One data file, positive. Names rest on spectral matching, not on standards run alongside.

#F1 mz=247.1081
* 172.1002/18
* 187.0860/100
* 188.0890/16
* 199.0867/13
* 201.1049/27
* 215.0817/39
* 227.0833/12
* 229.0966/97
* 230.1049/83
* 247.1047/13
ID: Likely formula C13H14N2O3 ([M+H]+, ion C13H15N2O3+). Estimated probability 0.84. Retention 2.7 min.
Assigned peaks: 172.1002 C11H12N2+•; 187.0860 C11H11N2O+ (loss of C2H4O2); 199.0867 C12H11N2O+ (loss of CH4O2); 215.0817 C12H11N2O2+ (loss of CH4O); 229.0966 C13H13N2O2+ (loss of H2O); 230.1049 C13H14N2O2+•; 247.1047 C13H15N2O3+ precursor

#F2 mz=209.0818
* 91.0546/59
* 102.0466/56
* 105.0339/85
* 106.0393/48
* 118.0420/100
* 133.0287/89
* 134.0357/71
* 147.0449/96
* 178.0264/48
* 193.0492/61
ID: Composition C11H13O4+; not identified further. Estimated probability 1.00. Retention 3.4 min.
Ranked candidates for C11H12O4 [M+H]+: Sinapaldehyde, COc1cc(C=CC=O)cc(OC)c1O 0.14; not listed 0.86
Assigned peaks: 91.0546 C7H7+ (loss of C4H6O4); 102.0466 C8H6+•; 105.0339 C7H5O+ (loss of C4H8O3); 118.0420 C8H6O+•; 133.0287 C8H5O2+ (loss of C3H8O2); 134.0357 C8H6O2+•; 147.0449 C9H7O2+ (loss of C2H6O2); 193.0492 C10H9O4+ (loss of CH4)

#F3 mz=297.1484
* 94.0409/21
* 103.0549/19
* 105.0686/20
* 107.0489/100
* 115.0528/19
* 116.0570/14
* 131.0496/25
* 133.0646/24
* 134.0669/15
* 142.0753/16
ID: Composition C19H21O3+; not identified further. Estimated probability 0.99. Retention 3.5 min.
Assigned peaks: 94.0409 C6H6O+•; 103.0549 C8H7+ (loss of C11H14O3); 107.0489 C7H7O+ (loss of C12H14O2); 131.0496 C9H7O+ (loss of C10H14O2); 133.0646 C9H9O+ (loss of C10H12O2)

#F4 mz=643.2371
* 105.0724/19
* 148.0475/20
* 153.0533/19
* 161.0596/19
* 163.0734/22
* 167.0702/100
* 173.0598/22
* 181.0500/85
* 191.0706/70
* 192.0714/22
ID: Likely formula C33H38O13 ([M+H]+, ion C33H39O13+). Likely class: Furanoid lignans. Estimated probability 0.91. Retention 4.1 min.
Ranked candidates for C33H38O13 [M+H]+: HDPP-syringaresinol, COc1cc(C(=O)C(CO)Oc2c(OC)cc(C3OCC4C(c5cc(OC)c(O)c(OC)c5)OCC34)cc2OC)cc(OC)c1O (in silico) 0.11; not listed 0.89
Assigned peaks: 161.0596 C10H9O2+; 167.0702 C9H11O3+; 173.0598 C11H9O2+; 181.0500 C9H9O4+; 191.0706 C11H11O3+

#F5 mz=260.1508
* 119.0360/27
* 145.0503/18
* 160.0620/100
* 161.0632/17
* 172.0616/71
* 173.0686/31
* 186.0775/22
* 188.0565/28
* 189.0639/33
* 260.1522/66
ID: C13H17N5O, [M+H]+: 1,N6-Hydroxy-epoxyoctenal-adenine or an isomer (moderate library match). CCCCCC(O)c1cnc2c3nc[nH]c3ncn12. Retention 3.3 min.
Assigned peaks: 119.0360 C5H3N4+ (loss of C8H15NO); 145.0503 C7H5N4+ (loss of C6H13NO); 160.0620 C7H6N5+ (loss of C6H12O); 172.0616 C8H6N5+ (loss of C5H12O); 173.0686 C8H7N5+•; 186.0775 C9H8N5+ (loss of C4H10O); 188.0565 C8H6N5O+ (loss of C5H12); 189.0639 C8H7N5O+•; 260.1522 C13H18N5O+ precursor

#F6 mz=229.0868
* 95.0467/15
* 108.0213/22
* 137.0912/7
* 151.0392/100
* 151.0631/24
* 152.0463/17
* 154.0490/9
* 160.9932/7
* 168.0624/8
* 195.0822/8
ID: Likely formula C14H12O3 ([M+H]+, ion C14H13O3+). Estimated probability 0.91. Retention 5.4 min.
Ranked candidates for C14H12O3 [M+H]+: oxybenzone, COc1ccc(C(=O)c2ccccc2)c(O)c1 0.34; (2-hydroxy-5-methoxyphenyl)-phenylmethanone, COc1ccc(O)c(C(=O)c2ccccc2)c1 0.12; not listed 0.54
Assigned peaks: 108.0213 C6H4O2+•; 151.0392 C8H7O3+ (loss of C6H6); 152.0463 C8H8O3+•

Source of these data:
Organism listed for the study: Homo sapiens
Mass spectrometer: maXis
Study design: Swab samples were collected from a laptop surface and analysed by LC-MS/MS to profile surface chemistry.
Preparation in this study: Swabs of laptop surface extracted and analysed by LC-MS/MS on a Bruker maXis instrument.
Setting: laptop surface
Material: laptop surface swab
Dataset: laptop v3
